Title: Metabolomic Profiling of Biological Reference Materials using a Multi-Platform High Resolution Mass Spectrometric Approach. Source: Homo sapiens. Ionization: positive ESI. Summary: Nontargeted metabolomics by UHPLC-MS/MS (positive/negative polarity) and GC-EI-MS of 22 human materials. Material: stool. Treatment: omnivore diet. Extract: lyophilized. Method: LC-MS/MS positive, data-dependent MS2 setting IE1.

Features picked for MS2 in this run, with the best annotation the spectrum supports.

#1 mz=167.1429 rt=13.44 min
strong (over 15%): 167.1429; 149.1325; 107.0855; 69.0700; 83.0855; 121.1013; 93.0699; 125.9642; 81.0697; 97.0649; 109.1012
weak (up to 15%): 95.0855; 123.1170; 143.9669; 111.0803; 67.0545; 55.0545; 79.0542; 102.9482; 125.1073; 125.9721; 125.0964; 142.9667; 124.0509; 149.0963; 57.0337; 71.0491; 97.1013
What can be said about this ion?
Composition C11H19O+; not identified further. Estimated probability 1.00.
Annotated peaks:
167.1429 precursor
149.1325 C11H17+ (H2O lost)
125.0964 C8H13O+ (C3H6 lost)
123.1170 C9H15+ (C2H4O lost)
121.1013 C9H13+ (C2H6O lost)
111.0803 C7H11O+ (C4H8 lost)
109.1012 C8H13+ (C3H6O lost)
107.0855 C8H11+ (C3H8O lost)
97.1013 C7H13+ (C4H6O lost)
97.0649 C6H9O+ (C5H10 lost)
95.0855 C7H11+ (C4H8O lost)
93.0699 C7H9+ (C4H10O lost)
83.0855 C6H11+ (C5H8O lost)
81.0697 C6H9+ (C5H10O lost)
79.0542 C6H7+ (C5H12O lost)
71.0491 C4H7O+ (C7H12 lost)
69.0700 C5H9+ (C6H10O lost)
67.0545 C5H7+
57.0337 C3H5O+
55.0545 C4H7+

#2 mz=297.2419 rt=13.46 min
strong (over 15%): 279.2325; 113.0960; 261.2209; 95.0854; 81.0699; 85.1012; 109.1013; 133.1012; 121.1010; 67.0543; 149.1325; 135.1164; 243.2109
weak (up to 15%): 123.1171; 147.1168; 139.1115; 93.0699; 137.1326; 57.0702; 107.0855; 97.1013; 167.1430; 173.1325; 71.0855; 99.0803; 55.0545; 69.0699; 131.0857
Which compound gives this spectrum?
Composition C18H33O3+; not identified further. Class: Fatty Acyls. Estimated probability 0.99.
Annotated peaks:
279.2325 C18H31O2+ (H2O lost)
261.2209 C18H29O+ (2 H2O lost)
243.2109 C18H27+ (3 H2O lost)
167.1430 C11H19O+
149.1325 C11H17+
147.1168 C11H15+
139.1115 C9H15O+
137.1326 C10H17+
135.1164 C10H15+
133.1012 C10H13+
131.0857 C10H11+
123.1171 C9H15+
121.1010 C9H13+
113.0960 C7H13O+
109.1013 C8H13+
107.0855 C8H11+
99.0803 C6H11O+
97.1013 C7H13+
95.0854 C7H11+
93.0699 C7H9+
85.1012 C6H13+
81.0699 C6H9+
71.0855 C5H11+
69.0699 C5H9+
67.0543 C5H7+
57.0702 C4H9+
55.0545 C4H7+

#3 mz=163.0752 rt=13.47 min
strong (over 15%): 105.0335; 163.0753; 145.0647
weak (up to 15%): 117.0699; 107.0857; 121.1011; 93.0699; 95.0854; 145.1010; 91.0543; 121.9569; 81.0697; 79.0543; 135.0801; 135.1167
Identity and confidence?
Composition C10H11O2+; not identified further. Estimated probability 1.00.
Annotated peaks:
163.0753 precursor
145.0647 C10H9O+ (H2O lost)
117.0699 C9H9+ (CH2O2 lost)
107.0857 C8H11+ (C2O2 lost)
105.0335 C7H5O+ (C3H6O lost)

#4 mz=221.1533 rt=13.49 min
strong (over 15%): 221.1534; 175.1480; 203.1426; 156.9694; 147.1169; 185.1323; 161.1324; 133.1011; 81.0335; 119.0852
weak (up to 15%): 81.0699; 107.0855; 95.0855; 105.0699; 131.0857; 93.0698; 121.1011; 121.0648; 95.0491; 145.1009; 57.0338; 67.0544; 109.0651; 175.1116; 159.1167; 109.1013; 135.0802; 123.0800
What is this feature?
Composition C14H21O2+; not identified further. Estimated probability 1.00.
Annotated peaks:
221.1534 precursor
203.1426 C14H19O+ (H2O lost)
185.1323 C14H17+ (2 H2O lost)
175.1480 C13H19+ (CH2O2 lost)
175.1116 C12H15O+ (C2H6O lost)
161.1324 C12H17+ (C2H4O2 lost)
159.1167 C12H15+ (C2H6O2 lost)
147.1169 C11H15+ (C3H6O2 lost)
145.1009 C11H13+ (C3H8O2 lost)
135.0802 C9H11O+ (C5H10O lost)
133.1011 C10H13+ (C4H8O2 lost)
131.0857 C10H11+ (C4H10O2 lost)
123.0800 C8H11O+ (C6H10O lost)
121.1011 C9H13+
121.0648 C8H9O+
119.0852 C9H11+
109.1013 C8H13+
109.0651 C7H9O+
107.0855 C8H11+
105.0699 C8H9+
95.0855 C7H11+
95.0491 C6H7O+
93.0698 C7H9+
81.0699 C6H9+
81.0335 C5H5O+
67.0544 C5H7+
57.0338 C3H5O+

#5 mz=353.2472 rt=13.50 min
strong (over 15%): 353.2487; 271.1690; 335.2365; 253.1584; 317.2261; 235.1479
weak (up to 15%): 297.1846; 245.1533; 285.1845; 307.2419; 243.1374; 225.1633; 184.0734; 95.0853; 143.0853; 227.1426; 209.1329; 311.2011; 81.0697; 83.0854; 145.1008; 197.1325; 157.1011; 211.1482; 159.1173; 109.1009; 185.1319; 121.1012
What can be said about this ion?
Composition C24H33O2+; not identified further. Class: Steroids and steroid derivatives. Estimated probability 0.99.
Annotated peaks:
353.2487 precursor
335.2365 C24H31O+ (H2O lost)
317.2261 C24H29+ (2 H2O lost)
311.2011 C21H27O2+ (C3H6 lost)
307.2419 C23H31+ (CH2O2 lost)
297.1846 C20H25O2+ (C4H8 lost)
285.1845 C19H25O2+ (C5H8 lost)
271.1690 C18H23O2+ (C6H10 lost)
253.1584 C18H21O+
245.1533 C16H21O2+
243.1374 C16H19O2+
235.1479 C18H19+
227.1426 C16H19O+
225.1633 C17H21+
211.1482 C16H19+
209.1329 C16H17+
197.1325 C15H17+
185.1319 C14H17+
159.1173 C12H15+
157.1011 C12H13+
145.1008 C11H13+
143.0853 C11H11+
121.1012 C9H13+
109.1009 C8H13+
95.0853 C7H11+
83.0854 C6H11+
81.0697 C6H9+

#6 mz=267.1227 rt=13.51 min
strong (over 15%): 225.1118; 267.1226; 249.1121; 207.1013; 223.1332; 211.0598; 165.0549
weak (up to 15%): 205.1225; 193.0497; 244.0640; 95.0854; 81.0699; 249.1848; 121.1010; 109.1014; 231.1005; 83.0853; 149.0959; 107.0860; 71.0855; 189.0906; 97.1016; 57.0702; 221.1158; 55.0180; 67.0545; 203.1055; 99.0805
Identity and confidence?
Composition C14H19O5+; not identified further. Estimated probability 1.00.
Annotated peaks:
267.1226 precursor
249.1121 C14H17O4+ (H2O lost)
231.1005 C14H15O3+ (2 H2O lost)
225.1118 C12H17O4+ (C2H2O lost)
223.1332 C13H19O3+ (CO2 lost)
211.0598 C10H11O5+ (C4H8 lost)
207.1013 C12H15O3+ (C2H4O2 lost)
205.1225 C13H17O2+ (CH2O3 lost)
193.0497 C10H9O4+ (C4H10O lost)
189.0906 C12H13O2+ (C2H6O3 lost)
165.0549 C9H9O3+
149.0959 C10H13O+
121.1010 C9H13+
109.1014 C8H13+
107.0860 C8H11+
95.0854 C7H11+
83.0853 C6H11+
81.0699 C6H9+
71.0855 C5H11+

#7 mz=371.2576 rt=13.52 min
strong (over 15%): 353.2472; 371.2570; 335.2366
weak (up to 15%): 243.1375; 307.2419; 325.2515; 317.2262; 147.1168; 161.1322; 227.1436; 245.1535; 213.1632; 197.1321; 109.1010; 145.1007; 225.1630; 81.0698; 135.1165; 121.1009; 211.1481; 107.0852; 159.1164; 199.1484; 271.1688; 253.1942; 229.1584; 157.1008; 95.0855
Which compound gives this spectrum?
Composition C24H35O3+; not identified further. Class: Steroids and steroid derivatives. Estimated probability 1.00.
Annotated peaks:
371.2570 precursor
353.2472 C24H33O2+ (H2O lost)
335.2366 C24H31O+ (2 H2O lost)
325.2515 C23H33O+ (CH2O2 lost)
317.2262 C24H29+ (3 H2O lost)
307.2419 C23H31+ (CH2O2 + H2O lost)
245.1535 C16H21O2+
243.1375 C16H19O2+
227.1436 C16H19O+
213.1632 C16H21+
197.1321 C15H17+
161.1322 C12H17+
147.1168 C11H15+

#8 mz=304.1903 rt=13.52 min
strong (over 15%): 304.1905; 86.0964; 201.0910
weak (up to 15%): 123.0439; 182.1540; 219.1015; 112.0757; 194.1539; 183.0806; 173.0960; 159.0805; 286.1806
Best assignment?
Composition C18H26NO3+; not identified further. Estimated probability 1.00.
Annotated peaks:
304.1905 precursor
219.1015 C13H15O3+ (C5H11N lost)
201.0910 C13H13O2+
194.1539 C12H20NO+
182.1540 C11H20NO+
123.0439 C7H7O2+
112.0757 C6H10NO+
86.0964 C5H12N+

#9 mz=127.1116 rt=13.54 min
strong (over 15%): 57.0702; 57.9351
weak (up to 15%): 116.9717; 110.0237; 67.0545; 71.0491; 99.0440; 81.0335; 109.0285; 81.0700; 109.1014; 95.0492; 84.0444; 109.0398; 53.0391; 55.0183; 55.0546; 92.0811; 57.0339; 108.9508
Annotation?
Composition C8H15O+; not identified further. Estimated probability 1.00.
Structure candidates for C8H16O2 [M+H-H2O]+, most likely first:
octanoate, CCCCCCCC(=O)O, p=0.37
Valproic acid, CCCC(CCC)C(=O)O, p=0.25
2-Methylheptanoic acid, CCCCCC(C)C(=O)O, p=0.05
6-Methylheptanoic acid, CC(C)CCCCC(=O)O, p=0.03
other, p=0.30
Annotated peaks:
109.1014 C8H13+ (H2O lost)
81.0700 C6H9+ (C2H6O lost)
71.0491 C4H7O+ (C4H8 lost)
67.0545 C5H7+ (C3H8O lost)
57.0702 C4H9+ (C4H6O lost)
53.0391 C4H5+ (C4H10O lost)

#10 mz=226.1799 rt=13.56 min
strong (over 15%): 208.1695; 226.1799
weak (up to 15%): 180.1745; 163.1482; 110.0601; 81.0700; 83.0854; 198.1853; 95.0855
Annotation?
C13H24NO2+; most likely C13H23NO2 as [M+H]+. No structure assigned. Estimated probability 0.80.
Annotated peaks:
226.1799 precursor
208.1695 C13H22NO+ (H2O lost)
180.1745 C12H22N+ (CH2O2 lost)
163.1482 C12H19+ (CH5NO2 lost)

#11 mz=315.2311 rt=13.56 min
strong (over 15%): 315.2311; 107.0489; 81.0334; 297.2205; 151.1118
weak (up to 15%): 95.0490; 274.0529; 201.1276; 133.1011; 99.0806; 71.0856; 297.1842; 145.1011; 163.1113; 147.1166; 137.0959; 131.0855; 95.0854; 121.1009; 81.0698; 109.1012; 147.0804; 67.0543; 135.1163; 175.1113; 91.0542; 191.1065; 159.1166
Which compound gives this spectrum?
Composition C21H31O2+; not identified further. Estimated probability 0.98.
Annotated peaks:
315.2311 precursor
297.2205 C21H29O+ (H2O lost)
201.1276 C14H17O+
191.1065 C12H15O2+
175.1113 C12H15O+
163.1113 C11H15O+
159.1166 C12H15+
151.1118 C10H15O+
147.1166 C11H15+
147.0804 C10H11O+
145.1011 C11H13+
137.0959 C9H13O+
135.1163 C10H15+
133.1011 C10H13+
131.0855 C10H11+
121.1009 C9H13+
109.1012 C8H13+
107.0489 C7H7O+
99.0806 C6H11O+
95.0854 C7H11+
95.0490 C6H7O+
91.0542 C7H7+
81.0698 C6H9+
81.0334 C5H5O+
71.0856 C5H11+
67.0543 C5H7+

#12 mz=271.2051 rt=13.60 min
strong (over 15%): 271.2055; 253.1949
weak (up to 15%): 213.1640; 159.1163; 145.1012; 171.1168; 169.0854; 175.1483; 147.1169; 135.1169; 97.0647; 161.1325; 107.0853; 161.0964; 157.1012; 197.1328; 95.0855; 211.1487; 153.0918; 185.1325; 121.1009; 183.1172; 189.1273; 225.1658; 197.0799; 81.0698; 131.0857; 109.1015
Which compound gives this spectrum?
Composition C19H27O+; not identified further. Class: Steroids and steroid derivatives. Estimated probability 1.00.
Annotated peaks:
271.2055 precursor
253.1949 C19H25+ (H2O lost)
213.1640 C16H21+ (C3H6O lost)
211.1487 C16H19+ (C3H8O lost)
197.1328 C15H17+ (C4H10O lost)
189.1273 C13H17O+ (C6H10 lost)
185.1325 C14H17+ (C5H10O lost)
183.1172 C14H15+ (C5H12O lost)
175.1483 C13H19+ (C6H8O lost)
171.1168 C13H15+
161.1325 C12H17+
161.0964 C11H13O+
159.1163 C12H15+
157.1012 C12H13+
147.1169 C11H15+
145.1012 C11H13+
135.1169 C10H15+
131.0857 C10H11+
121.1009 C9H13+
109.1015 C8H13+
107.0853 C8H11+
97.0647 C6H9O+
95.0855 C7H11+
81.0698 C6H9+

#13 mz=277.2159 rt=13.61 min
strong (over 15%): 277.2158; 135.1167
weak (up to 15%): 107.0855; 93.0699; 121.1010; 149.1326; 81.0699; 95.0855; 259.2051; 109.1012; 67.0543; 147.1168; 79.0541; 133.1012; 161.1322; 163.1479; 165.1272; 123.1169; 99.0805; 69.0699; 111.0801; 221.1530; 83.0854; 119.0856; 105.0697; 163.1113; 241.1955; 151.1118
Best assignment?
Composition C18H29O2+; not identified further. Estimated probability 1.00.
Annotated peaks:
277.2158 precursor
259.2051 C18H27O+ (H2O lost)
241.1955 C18H25+ (2 H2O lost)
221.1530 C14H21O2+ (C4H8 lost)
165.1272 C11H17O+
163.1479 C12H19+
163.1113 C11H15O+
161.1322 C12H17+
151.1118 C10H15O+
149.1326 C11H17+
147.1168 C11H15+
135.1167 C10H15+
133.1012 C10H13+
123.1169 C9H15+
121.1010 C9H13+
119.0856 C9H11+
111.0801 C7H11O+
109.1012 C8H13+
107.0855 C8H11+
105.0697 C8H9+
99.0805 C6H11O+
95.0855 C7H11+
93.0699 C7H9+
83.0854 C6H11+
81.0699 C6H9+
79.0541 C6H7+
69.0699 C5H9+
67.0543 C5H7+

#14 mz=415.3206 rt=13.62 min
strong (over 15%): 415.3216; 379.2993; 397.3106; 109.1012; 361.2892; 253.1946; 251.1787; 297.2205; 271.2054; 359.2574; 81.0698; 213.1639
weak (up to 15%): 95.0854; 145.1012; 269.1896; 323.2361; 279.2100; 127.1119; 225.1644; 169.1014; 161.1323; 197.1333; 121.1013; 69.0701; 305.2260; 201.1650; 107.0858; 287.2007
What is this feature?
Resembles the [M+H-2H2O]+ spectrum of 5beta-Bufol (CC(CCCC(C)(O)CO)C1CCC2C3C(O)CC4CC(O)CCC4(C)C3CC(O)C12C, m/z 417.3363); the precursor differs by -H2. Ion formula C27H43O3+. The formula is firmer than the structure.
Annotated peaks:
415.3216 precursor
397.3106 C27H41O2+ (H2O lost)
379.2993 C27H39O+ (2 H2O lost)
361.2892 C27H37+ (3 H2O lost)
297.2205 C21H29O+
271.2054 C19H27O+
269.1896 C19H25O+
253.1946 C19H25+
225.1644 C17H21+
213.1639 C16H21+
197.1333 C15H17+
169.1014 C13H13+
161.1323 C12H17+
145.1012 C11H13+
121.1013 C9H13+
109.1012 C8H13+
107.0858 C8H11+
95.0854 C7H11+

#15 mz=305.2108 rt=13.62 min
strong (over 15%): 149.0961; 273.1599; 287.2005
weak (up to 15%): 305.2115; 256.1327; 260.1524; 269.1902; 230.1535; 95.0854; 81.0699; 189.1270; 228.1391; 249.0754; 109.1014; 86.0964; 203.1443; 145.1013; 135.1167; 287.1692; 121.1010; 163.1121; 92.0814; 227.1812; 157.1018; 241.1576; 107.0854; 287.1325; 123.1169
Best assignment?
C19H29O3+; most likely C19H28O3 as [M+H]+. No structure assigned. Estimated probability 0.90.
Annotated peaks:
305.2115 precursor
287.2005 C19H27O2+ (H2O lost)
269.1902 C19H25O+ (2 H2O lost)
189.1270 C13H17O+
149.0961 C10H13O+
109.1014 C8H13+
95.0854 C7H11+
81.0699 C6H9+

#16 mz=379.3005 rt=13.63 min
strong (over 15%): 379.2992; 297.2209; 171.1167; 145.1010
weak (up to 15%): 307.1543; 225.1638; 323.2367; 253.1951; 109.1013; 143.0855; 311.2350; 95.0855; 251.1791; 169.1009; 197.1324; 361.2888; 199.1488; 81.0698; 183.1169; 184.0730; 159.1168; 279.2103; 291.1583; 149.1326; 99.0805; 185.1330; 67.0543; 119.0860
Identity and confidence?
Composition C27H39O+; not identified further. Class: Steroids and steroid derivatives. Estimated probability 1.00.
Annotated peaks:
379.2992 precursor
361.2888 C27H37+ (H2O lost)
323.2367 C23H31O+ (C4H8 lost)
297.2209 C21H29O+ (C6H10 lost)
279.2103 C21H27+
253.1951 C19H25+
251.1791 C19H23+
225.1638 C17H21+
199.1488 C15H19+
197.1324 C15H17+
185.1330 C14H17+
183.1169 C14H15+
171.1167 C13H15+
169.1009 C13H13+
159.1168 C12H15+
149.1326 C11H17+
145.1010 C11H13+
143.0855 C11H11+
119.0860 C9H11+
109.1013 C8H13+
99.0805 C6H11O+
95.0855 C7H11+
81.0698 C6H9+
67.0543 C5H7+

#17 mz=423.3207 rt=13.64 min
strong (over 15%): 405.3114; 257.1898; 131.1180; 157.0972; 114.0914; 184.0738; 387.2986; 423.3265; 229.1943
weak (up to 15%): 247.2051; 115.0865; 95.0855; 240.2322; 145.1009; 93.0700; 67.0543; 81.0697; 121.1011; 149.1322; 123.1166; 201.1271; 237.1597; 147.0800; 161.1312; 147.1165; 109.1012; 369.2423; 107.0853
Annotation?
Formula only (level 4): C24H42N2O4, [M+H]+.
Annotated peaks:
423.3265 precursor
405.3114 C24H41N2O3+ (H2O lost)
247.2051 C17H27O+
240.2322 C15H30NO+
237.1597 C13H21N2O2+
229.1943 C17H25+
201.1271 C14H17O+
184.0738 C9H12O4+•
157.0972 C7H13N2O2+
149.1322 C11H17+
147.1165 C11H15+
147.0800 C10H11O+
145.1009 C11H13+
131.1180 C6H15N2O+
123.1166 C9H15+
121.1011 C9H13+
115.0865 C5H11N2O+
114.0914 C6H12NO+
109.1012 C8H13+
107.0853 C8H11+
95.0855 C7H11+
93.0700 C7H9+
81.0697 C6H9+
67.0543 C5H7+

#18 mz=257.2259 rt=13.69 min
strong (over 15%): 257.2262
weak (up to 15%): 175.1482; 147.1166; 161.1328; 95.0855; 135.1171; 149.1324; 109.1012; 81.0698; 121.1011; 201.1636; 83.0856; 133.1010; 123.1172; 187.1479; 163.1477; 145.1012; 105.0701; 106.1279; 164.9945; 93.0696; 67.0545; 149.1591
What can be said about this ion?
Composition C19H29+; not identified further. Class: Steroids and steroid derivatives. Estimated probability 1.00.
Structure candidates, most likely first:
Androstane-3,17-diol, CC12CCC3C(CCC4CC(O)CCC43C)C1CCC2O as [M+H-2H2O]+, p=0.14
CC12CCCC1C1CC=C3CC(O)CCC3(C)C1CC2 as [M+H-H2O]+, p=0.09
CC12CCCC=C1CCC1C2CCC2(C)C(O)CCC12 as [M+H-H2O]+, p=0.09
other, p=0.68
Annotated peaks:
257.2262 precursor
201.1636 C15H21+ (C4H8 lost)
187.1479 C14H19+ (C5H10 lost)
175.1482 C13H19+ (C6H10 lost)
163.1477 C12H19+ (C7H10 lost)
161.1328 C12H17+ (C7H12 lost)
149.1324 C11H17+
147.1166 C11H15+
145.1012 C11H13+
135.1171 C10H15+
133.1010 C10H13+
123.1172 C9H15+
121.1011 C9H13+
109.1012 C8H13+
105.0701 C8H9+
95.0855 C7H11+
93.0696 C7H9+
83.0856 C6H11+
81.0698 C6H9+
67.0545 C5H7+

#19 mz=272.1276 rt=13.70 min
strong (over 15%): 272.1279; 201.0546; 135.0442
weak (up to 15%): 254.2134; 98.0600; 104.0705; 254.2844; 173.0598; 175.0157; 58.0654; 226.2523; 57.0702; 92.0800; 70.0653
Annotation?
Composition C16H18NO3+; not identified further. Class: Benzodioxoles. Estimated probability 1.00.
Annotated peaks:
272.1279 precursor
201.0546 C12H9O3+ (C4H9N lost)
173.0598 C11H9O2+ (C5H9NO lost)
135.0442 C8H7O2+
104.0705 C4H10NO2+
98.0600 C5H8NO+

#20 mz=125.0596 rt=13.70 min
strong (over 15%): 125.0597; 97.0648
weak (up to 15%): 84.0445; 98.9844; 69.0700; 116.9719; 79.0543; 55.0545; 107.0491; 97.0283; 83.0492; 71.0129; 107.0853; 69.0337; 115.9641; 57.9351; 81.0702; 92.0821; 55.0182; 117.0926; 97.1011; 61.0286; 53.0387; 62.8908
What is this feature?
Composition C7H9O2+; not identified further. Estimated probability 1.00.
Annotated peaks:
125.0597 precursor
107.0491 C7H7O+ (H2O lost)
97.0648 C6H9O+ (CO lost)
97.0283 C5H5O2+ (C2H4 lost)
83.0492 C5H7O+ (C2H2O lost)
81.0702 C6H9+ (CO2 lost)
79.0543 C6H7+ (CH2O2 lost)
71.0129 C3H3O2+ (C4H6 lost)
69.0700 C5H9+ (C2O2 lost)
69.0337 C4H5O+ (C3H4O lost)
55.0545 C4H7+ (C3H2O2 lost)

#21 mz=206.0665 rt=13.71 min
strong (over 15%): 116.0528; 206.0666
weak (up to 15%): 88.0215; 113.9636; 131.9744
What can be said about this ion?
C8H16NOS2+; most likely C8H15NOS2 as [M+H]+. No structure assigned. Estimated probability 0.99.
Structure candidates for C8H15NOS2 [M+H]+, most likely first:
oxiran-2-ylmethyl N,N-diethylcarbamodithioate, CCN(CC)C(=S)SCC1CO1, p=0.17
2-oxopropyl N,N-diethylcarbamodithioate, CCN(CC)C(=S)SCC(C)=O, p=0.09
other, p=0.74
Annotated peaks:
206.0666 precursor
116.0528 C5H10NS+ (C3H6OS lost)
88.0215 C3H6NS+

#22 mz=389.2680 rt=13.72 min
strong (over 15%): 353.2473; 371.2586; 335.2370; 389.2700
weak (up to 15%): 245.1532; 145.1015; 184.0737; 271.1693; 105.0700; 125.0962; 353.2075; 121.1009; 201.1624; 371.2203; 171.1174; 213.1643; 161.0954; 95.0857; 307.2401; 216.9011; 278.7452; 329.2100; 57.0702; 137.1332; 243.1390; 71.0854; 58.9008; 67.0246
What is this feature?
Composition C24H37O4+; not identified further. Class: Steroids and steroid derivatives. Estimated probability 1.00.
Annotated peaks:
389.2700 precursor
371.2586 C24H35O3+ (H2O lost)
353.2473 C24H33O2+ (2 H2O lost)
335.2370 C24H31O+ (3 H2O lost)
329.2100 C21H29O3+ (C3H8O lost)
271.1693 C18H23O2+
245.1532 C16H21O2+
213.1643 C16H21+
184.0737 C9H12O4+•
171.1174 C13H15+
161.0954 C11H13O+
145.1015 C11H13+
137.1332 C10H17+
125.0962 C8H13O+
121.1009 C9H13+
105.0700 C8H9+
95.0857 C7H11+
71.0854 C5H11+
57.0702 C4H9+
